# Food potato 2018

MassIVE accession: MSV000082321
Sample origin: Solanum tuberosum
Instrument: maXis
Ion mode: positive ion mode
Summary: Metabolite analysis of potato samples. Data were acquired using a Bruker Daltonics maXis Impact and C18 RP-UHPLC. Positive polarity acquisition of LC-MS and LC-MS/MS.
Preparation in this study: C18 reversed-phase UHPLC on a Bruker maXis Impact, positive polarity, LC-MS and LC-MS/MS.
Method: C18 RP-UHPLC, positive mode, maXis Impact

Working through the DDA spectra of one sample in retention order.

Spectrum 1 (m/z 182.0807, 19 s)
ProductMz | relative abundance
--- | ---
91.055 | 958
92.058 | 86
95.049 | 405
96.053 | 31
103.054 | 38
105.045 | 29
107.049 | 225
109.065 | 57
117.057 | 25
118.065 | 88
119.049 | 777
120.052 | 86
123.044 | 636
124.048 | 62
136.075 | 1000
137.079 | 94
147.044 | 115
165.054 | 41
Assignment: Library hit: Tyrosine; C9H11NO3; [M+H]+; NC(Cc1ccc(O)cc1)C(=O)O. Stereochemistry is not determined. Class: Carboxylic acids and derivatives.
Assigned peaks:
  91.055 = C7H7+ benzyl/tropylium
  95.049 = C6H7O+ (piece *c1ccc(O)cc1)
  103.054 = C8H7+ loss of CH5NO3
  107.049 = C7H7O+ hydroxybenzyl
  109.065 = C7H9O+ (piece *Cc1ccc(O)cc1)
  118.065 = C8H8N+ loss of CH2O2 + H2O
  119.049 = C8H7O+ loss of CH5NO2
  123.044 = C7H7O2+ loss of C2H5NO
  136.075 = C8H10NO+ tyrosine immonium
  147.044 = C9H7O2+ loss of H2O + NH3
  165.054 = C9H9O3+ loss of NH3

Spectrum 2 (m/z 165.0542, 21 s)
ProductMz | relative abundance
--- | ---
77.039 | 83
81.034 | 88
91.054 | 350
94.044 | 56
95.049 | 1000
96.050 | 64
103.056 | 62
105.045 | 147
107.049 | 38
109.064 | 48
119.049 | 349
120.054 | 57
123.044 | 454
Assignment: The ion is C9H9O3+. Estimated probability 1.00.
Assigned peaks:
  77.039 = C6H5+ loss of C3H4O3
  81.034 = C5H5O+ loss of C4H4O2
  91.054 = C7H7+ loss of C2H2O3
  95.049 = C6H7O+ loss of C3H2O2
  109.064 = C7H9O+ loss of C2O2
  119.049 = C8H7O+ loss of CH2O2
  123.044 = C7H7O2+ loss of C2H2O

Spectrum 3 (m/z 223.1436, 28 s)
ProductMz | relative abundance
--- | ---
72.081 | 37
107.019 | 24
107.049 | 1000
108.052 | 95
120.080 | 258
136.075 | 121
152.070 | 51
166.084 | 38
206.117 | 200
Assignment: The ion is C12H19N2O2+. Class: Benzene and substituted derivatives. Estimated probability 1.00.
Assigned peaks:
  107.049 = C7H7O+ loss of C5H12N2O
  120.080 = C8H10N+ loss of C4H9NO2
  136.075 = C8H10NO+ loss of C4H9NO
  152.070 = C8H10NO2+ loss of C4H9N
  206.117 = C12H16NO2+ loss of NH3

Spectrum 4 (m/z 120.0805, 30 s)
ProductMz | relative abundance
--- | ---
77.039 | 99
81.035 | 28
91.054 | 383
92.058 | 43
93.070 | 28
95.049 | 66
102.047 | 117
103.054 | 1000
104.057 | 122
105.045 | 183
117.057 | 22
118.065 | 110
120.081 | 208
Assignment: The ion is C8H10N+. Estimated probability 1.00.
Assigned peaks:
  77.039 = C6H5+ loss of C2H5N
  91.054 = C7H7+ loss of CH3N
  103.054 = C8H7+ loss of NH3
  120.081 = precursor

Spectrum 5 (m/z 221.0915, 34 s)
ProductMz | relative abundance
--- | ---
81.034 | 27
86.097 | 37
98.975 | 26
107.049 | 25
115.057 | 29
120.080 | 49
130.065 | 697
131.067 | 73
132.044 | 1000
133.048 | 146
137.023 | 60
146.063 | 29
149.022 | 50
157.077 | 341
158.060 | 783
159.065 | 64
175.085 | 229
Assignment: C11H13N2O3+; most likely C11H12N2O3 as [M+H]+. No structure assigned. Class: Indoles and derivatives. Estimated probability 0.97.
Ranked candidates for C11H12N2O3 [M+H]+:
  0.39 Oxindolylalanine, NC(CC1C(=O)Nc2ccccc21)C(=O)O
  0.05 2-amino-3-(3-hydroxyindol-3-yl)propanoic acid, NC(CC1(O)C=Nc2ccccc21)C(=O)O
  0.04 2-(3-amino-2-oxo-3,4-dihydro-1H-quinolin-4-yl)acetic acid, NC1C(=O)Nc2ccccc2C1CC(=O)O
  0.03 NC1CC2(O)C(O)c3ccccc3N2C1=O (in silico)
  0.49 not listed
Assigned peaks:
  120.080 = C8H10N+ loss of C3H3NO3
  130.065 = C9H8N+ loss of C2H5NO3
  132.044 = C8H6NO+ loss of C3H7NO2
  137.023 = C7H5O3+ loss of C4H8N2
  149.022 = C8H5O3+ loss of C3H8N2
  157.077 = C10H9N2+ loss of CH2O2 + H2O
  158.060 = C10H8NO+ loss of CH5NO2
  175.085 = C10H11N2O+ loss of CH2O2

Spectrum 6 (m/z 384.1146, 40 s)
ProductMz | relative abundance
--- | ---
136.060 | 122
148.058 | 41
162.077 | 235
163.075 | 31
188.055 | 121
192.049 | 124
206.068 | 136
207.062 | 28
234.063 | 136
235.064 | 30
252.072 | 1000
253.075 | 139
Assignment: [M+H]+ of S-N6-succinyladenosine (C14H17N5O8); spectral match. O=C(O)CC(Nc1ncnc2c1ncn2C1OC(CO)C(O)C1O)C(=O)O Stereochemistry is not determined. Belongs to Purine nucleosides.
Assigned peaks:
  136.060 = C4H10NO4+
  162.077 = C7H8N5+
  192.049 = C6H10NO6+ loss of C8H8N4O2
  252.072 = C9H10N5O4+ (piece *n1cnc2c(NC(CC(=O)O)C(=O)O)ncnc21)

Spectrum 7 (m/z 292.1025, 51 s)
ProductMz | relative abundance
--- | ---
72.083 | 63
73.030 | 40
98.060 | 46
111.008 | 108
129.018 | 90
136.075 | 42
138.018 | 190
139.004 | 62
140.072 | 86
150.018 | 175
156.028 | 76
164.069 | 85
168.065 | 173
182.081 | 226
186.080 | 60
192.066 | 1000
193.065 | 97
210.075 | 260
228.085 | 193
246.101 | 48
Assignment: C11H18NO8+; most likely C11H17NO8 as [M+H]+. No structure assigned. Class: Carboxylic acids and derivatives. Estimated probability 1.00.
Ranked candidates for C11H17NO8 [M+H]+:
  0.10 CC(C)C(NC(=O)CC(O)(CC(=O)O)C(=O)O)C(=O)O (in silico)
  0.08 CC(C)C(NC(=O)C(O)(CC(=O)O)CC(=O)O)C(=O)O (in silico)
  0.82 not listed
Assigned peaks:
  98.060 = C5H8NO+ loss of C6H10O7
  111.008 = C5H3O3+ loss of C6H15NO5
  129.018 = C5H5O4+ loss of C6H13NO4
  136.075 = C8H10NO+ loss of C3H8O7
  138.018 = C6H4NO3+ loss of C5H14O5
  150.018 = C7H4NO3+ loss of C4H14O5
  156.028 = C6H6NO4+ loss of C5H12O4
  164.069 = C9H10NO2+ loss of C2H8O6
  168.065 = C8H10NO3+ loss of C3H8O5
  182.081 = C9H12NO3+ loss of C2H6O5
  192.066 = C10H10NO3+ loss of CH8O5
  210.075 = C10H12NO4+ loss of CH6O4
  228.085 = C10H14NO5+ loss of CH2O2 + H2O

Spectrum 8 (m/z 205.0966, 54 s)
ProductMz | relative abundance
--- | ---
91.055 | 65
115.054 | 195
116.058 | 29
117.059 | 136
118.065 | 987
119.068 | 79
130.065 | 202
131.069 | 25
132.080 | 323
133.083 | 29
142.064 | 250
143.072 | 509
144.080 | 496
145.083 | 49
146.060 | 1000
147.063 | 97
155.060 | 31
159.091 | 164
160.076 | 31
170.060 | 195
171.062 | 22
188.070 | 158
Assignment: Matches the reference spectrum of Tryptophan. Formula C11H12N2O2, ion [M+H]+, structure NC(Cc1c[nH]c2ccccc12)C(=O)O. Stereochemistry is not determined. Belongs to Organoheterocyclic compounds / Indoles and derivatives.
Assigned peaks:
  91.055 = C7H7+ loss of C4H6N2O2
  115.054 = C9H7+ loss of C2H6N2O2
  118.065 = C8H8N+ (piece *c1c[nH]c2ccccc12)
  130.065 = C9H8N+ indolylmethyl (quinolinium)
  132.080 = C9H10N+ (piece *Cc1c[nH]c2ccccc12)
  142.064 = C10H8N+ loss of CH5NO2
  144.080 = C10H10N+ loss of CH3NO2
  146.060 = C9H8NO+ loss of C2H5NO
  159.091 = C10H11N2+ tryptophan immonium
  170.060 = C11H8NO+ loss of H2O + NH3
  188.070 = C11H10NO2+ loss of NH3

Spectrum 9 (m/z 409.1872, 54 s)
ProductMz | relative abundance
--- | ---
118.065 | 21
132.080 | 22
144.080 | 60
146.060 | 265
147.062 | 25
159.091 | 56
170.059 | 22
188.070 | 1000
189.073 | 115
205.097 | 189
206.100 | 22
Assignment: The ion is C22H25N4O4+. Class: Indoles and derivatives. Estimated probability 0.99.
Ranked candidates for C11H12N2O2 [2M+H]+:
  0.30 Tryptophan, NC(Cc1c[nH]c2ccccc12)C(=O)O
  0.70 not listed
Assigned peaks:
  144.080 = C10H10N+
  146.060 = C9H8NO+
  159.091 = C10H11N2+
  188.070 = C11H10NO2+
  205.097 = C11H13N2O2+

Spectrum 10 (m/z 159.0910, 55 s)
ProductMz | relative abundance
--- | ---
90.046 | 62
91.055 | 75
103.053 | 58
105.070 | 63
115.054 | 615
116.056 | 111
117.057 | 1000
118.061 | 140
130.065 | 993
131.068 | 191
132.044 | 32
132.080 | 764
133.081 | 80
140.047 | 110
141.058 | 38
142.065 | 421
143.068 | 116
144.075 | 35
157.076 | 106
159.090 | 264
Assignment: C10H11N2+; most likely C10H10N2 as [M+H]+. No structure assigned. Class: Indoles and derivatives. Estimated probability 0.94.
Ranked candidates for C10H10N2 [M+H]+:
  0.39 1,2,3,4-tetrahydropyrrolo[2,3-b]indole, c1ccc2c3c([nH]c2c1)NCC3
  0.10 3-(aziridin-2-yl)-1H-indole, c1ccc2c(C3CN3)c[nH]c2c1
  0.06 2-(1H-indol-3-yl)ethanimine, N=CCc1c[nH]c2ccccc12
  0.45 not listed
Assigned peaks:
  91.055 = C7H7+ loss of C3H4N2
  103.053 = C8H7+ loss of C2H4N2
  105.070 = C8H9+ loss of C2H2N2
  115.054 = C9H7+ loss of CH4N2
  130.065 = C9H8N+ loss of CH3N
  132.080 = C9H10N+ loss of HCN
  142.065 = C10H8N+ loss of NH3
  159.090 = precursor

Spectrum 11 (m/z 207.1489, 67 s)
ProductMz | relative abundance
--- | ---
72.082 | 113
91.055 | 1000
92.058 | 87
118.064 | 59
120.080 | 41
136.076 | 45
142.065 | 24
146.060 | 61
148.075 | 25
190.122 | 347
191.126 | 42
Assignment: C12H19N2O+; most likely C12H18N2O as [M+H]+. No structure assigned. Class: Benzene and substituted derivatives. Estimated probability 1.00.
Ranked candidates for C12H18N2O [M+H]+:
  0.21 N-(4-aminobutyl)-2-phenylacetamide, NCCCCNC(=O)Cc1ccccc1 (in silico)
  0.79 not listed
Assigned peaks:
  72.082 = C4H10N+ loss of C8H9NO
  91.055 = C7H7+ loss of C5H12N2O
  118.064 = C8H8N+ loss of C4H11NO
  120.080 = C8H10N+ loss of C4H9NO
  136.076 = C8H10NO+ loss of C4H9N
  190.122 = C12H16NO+ loss of NH3

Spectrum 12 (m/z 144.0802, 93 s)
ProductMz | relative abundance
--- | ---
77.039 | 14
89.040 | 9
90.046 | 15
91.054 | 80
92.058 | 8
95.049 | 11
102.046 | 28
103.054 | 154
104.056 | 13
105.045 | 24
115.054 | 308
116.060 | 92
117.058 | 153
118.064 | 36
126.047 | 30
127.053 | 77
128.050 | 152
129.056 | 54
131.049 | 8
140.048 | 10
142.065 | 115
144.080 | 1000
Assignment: The ion is C10H10N+. Class: Indoles and derivatives. Estimated probability 1.00.
Assigned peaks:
  77.039 = C6H5+ loss of C4H5N
  91.054 = C7H7+ loss of C3H3N
  103.054 = C8H7+ loss of C2H3N
  115.054 = C9H7+ loss of CH3N
  127.053 = C10H7+ loss of NH3
  128.050 = C9H6N+ loss of CH4
  144.080 = precursor

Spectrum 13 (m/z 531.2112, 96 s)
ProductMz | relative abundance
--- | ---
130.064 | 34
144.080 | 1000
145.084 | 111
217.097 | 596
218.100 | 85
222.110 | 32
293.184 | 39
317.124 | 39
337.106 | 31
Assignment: Unknown.

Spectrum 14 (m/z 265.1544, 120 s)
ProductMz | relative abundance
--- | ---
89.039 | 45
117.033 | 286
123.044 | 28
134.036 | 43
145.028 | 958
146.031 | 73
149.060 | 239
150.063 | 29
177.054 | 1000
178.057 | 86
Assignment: [M+H]+ of Feruloylputrescine (C14H20N2O3); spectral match. C(=Cc1ccc(O)c(OC)c1)C(=O)NCCCCN. Class: Phenylpropanoids and polyketides / Cinnamic acids and derivatives.
Assigned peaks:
  89.039 = C7H5+ loss of C7H16N2O3
  117.033 = C8H5O+ loss of C6H16N2O2
  145.028 = C9H5O2+ loss of C5H16N2O
  149.060 = C9H9O2+ (piece *C=Cc1ccc(O)c(OC)c1)
  177.054 = C10H9O3+ feruloyl acylium

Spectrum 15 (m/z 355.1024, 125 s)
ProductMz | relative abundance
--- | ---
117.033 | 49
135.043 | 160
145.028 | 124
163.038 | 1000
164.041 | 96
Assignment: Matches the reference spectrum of Chlorogenic Acid. Formula C16H18O9, ion [M+H]+, structure O=C(C=Cc1ccc(O)c(O)c1)OC1CC(O)(C(=O)O)CC(O)C1O. Alternative with the same formula: Cryptochlorogenic acid (O=C(C=Cc1ccc(O)c(O)c1)OC1C(O)CC(O)(C(=O)O)CC1O). (Organooxygen compounds).
Assigned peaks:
  117.033 = C8H5O+
  135.043 = C8H7O2+
  145.028 = C9H5O2+
  163.038 = C9H7O3+ loss of C7H12O6

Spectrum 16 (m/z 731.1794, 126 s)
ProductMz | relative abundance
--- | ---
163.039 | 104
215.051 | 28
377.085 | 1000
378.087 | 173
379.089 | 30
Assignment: The ion is C32H36NaO18+. Class: Organooxygen compounds. Estimated probability 1.00.
Assigned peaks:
  163.039 = C9H7O3+

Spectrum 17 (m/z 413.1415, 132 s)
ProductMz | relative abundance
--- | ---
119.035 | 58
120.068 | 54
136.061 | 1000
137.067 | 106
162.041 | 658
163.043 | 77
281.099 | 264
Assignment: C15H20N6O8, seen as [M+H]+. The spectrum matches N6-Threonylcarbamoyladenosine, CC(O)C(NC(=O)Nc1ncnc2c1ncn2C1OC(CO)C(O)C1O)C(=O)O (MSI level 2). Class: Nucleosides, nucleotides, and analogues / Purine nucleosides.
Assigned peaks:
  119.035 = C5H3N4+
  162.041 = C6H4N5O+
  281.099 = C10H13N6O4+ (piece *n1cnc2c(NC(=O)NC(C(=O)O)C(C)O)ncnc21)

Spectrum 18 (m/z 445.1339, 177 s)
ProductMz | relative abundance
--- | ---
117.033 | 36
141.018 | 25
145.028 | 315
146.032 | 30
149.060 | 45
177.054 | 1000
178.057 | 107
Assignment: C19H25O12+; most likely C19H24O12 as [M+H]+. No structure assigned. Class: Organooxygen compounds. Estimated probability 0.99.
Assigned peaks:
  145.028 = C9H5O2+
  149.060 = C9H9O2+
  177.054 = C10H9O3+

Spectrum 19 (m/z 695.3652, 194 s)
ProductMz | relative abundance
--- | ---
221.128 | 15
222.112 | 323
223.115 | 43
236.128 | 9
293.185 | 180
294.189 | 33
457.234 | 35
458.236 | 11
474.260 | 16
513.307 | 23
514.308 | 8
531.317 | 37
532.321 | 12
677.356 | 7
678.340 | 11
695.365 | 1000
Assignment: C37H51N4O9+; most likely C37H50N4O9 as [M+H]+. No structure assigned. Class: Phenols. Estimated probability 0.99.
Ranked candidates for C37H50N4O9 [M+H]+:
  0.19 NCCCN(CCCCN(CCCNC(=O)CCc1ccc(O)c(O)c1)C(=O)CCc1ccc(O)c(O)c1)C(=O)CCc1ccc(O)c(O)c1
  0.19 O=C(CCc1ccc(O)c(O)c1)NCCCNCCCCN(CCCNC(=O)CCc1ccc(O)c(O)c1)C(=O)CCc1ccc(O)c(O)c1 (in silico)
  0.62 not listed
Assigned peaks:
  221.128 = C12H17N2O2+
  222.112 = C12H16NO3+
  293.185 = C16H25N2O3+
  695.365 = precursor

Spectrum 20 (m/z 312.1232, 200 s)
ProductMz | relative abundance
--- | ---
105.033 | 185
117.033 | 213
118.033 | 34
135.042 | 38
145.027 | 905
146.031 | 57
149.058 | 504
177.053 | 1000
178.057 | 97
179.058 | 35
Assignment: The ion is C18H18NO4+. Estimated probability 1.00.
Assigned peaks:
  105.033 = C7H5O+
  117.033 = C8H5O+ loss of C10H13NO3
  145.027 = C9H5O2+ loss of C9H13NO2
  149.058 = C9H9O2+ loss of C9H9NO2
  177.053 = C10H9O3+ loss of C8H9NO

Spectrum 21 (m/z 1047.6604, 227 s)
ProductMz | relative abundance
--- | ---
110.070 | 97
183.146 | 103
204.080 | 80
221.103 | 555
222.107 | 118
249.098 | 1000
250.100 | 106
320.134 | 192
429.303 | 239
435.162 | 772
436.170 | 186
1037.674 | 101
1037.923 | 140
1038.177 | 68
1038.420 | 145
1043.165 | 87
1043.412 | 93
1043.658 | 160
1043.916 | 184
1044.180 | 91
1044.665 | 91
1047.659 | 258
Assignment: Unknown.

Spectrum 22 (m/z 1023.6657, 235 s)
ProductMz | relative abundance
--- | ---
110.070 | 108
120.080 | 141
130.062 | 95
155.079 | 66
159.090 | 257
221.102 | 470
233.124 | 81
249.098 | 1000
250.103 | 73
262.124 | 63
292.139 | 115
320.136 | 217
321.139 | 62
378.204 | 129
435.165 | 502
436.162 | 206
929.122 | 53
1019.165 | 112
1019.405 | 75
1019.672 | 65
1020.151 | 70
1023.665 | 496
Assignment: Unassigned.

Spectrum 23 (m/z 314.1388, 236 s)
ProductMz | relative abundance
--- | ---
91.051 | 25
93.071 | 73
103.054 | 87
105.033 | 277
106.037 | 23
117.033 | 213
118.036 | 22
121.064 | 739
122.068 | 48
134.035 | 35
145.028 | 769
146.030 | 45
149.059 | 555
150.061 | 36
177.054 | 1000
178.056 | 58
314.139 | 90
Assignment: Putatively feruloyltyramine (C18H19NO4, [M+H]+): COc1cc(C=CC(O)=NCCc2ccc(O)cc2)ccc1O. Class: Benzenoids > Phenols.
Assigned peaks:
  103.054 = C8H7+
  117.033 = C8H5O+ loss of C10H15NO3
  121.064 = C8H9O+ (piece *CCc1ccc(O)cc1)
  145.028 = C9H5O2+ loss of C9H15NO2
  149.059 = C9H9O2+ (piece *C=Cc1ccc(O)c(OC)c1)
  177.054 = C10H9O3+ loss of C8H11NO
  314.139 = precursor

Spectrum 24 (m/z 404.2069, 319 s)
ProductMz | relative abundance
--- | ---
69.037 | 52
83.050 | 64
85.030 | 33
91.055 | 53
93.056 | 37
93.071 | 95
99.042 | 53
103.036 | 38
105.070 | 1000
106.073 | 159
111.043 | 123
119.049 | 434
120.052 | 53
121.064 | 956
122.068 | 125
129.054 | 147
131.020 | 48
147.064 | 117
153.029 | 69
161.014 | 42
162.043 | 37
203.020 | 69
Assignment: C22H30NO6+; most likely C22H26O6 as [M+NH4]+. No structure assigned. Estimated probability 0.94.
Ranked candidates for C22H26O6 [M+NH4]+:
  0.47 Cc1ccc(C2OC3COC(c4ccc(C)cc4)OC3C(C(O)CO)O2)cc1
  0.09 Cc1ccc(C2OCC(C(O)C(O)C3COC(c4ccc(C)cc4)O3)O2)cc1
  0.04 Cc1ccccc1C1OC2COC(c3ccccc3C)OC2C(C(O)CO)O1
  0.03 Cc1ccc(C2OCC(C3OC(c4ccc(C)cc4)OC3C(O)CO)O2)cc1
  0.37 not listed
Assigned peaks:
  83.050 = C5H7O+
  91.055 = C7H7+
  93.071 = C7H9+
  105.070 = C8H9+
  111.043 = C6H7O2+
  119.049 = C8H7O+
  121.064 = C8H9O+
  129.054 = C6H9O3+
  147.064 = C6H11O4+
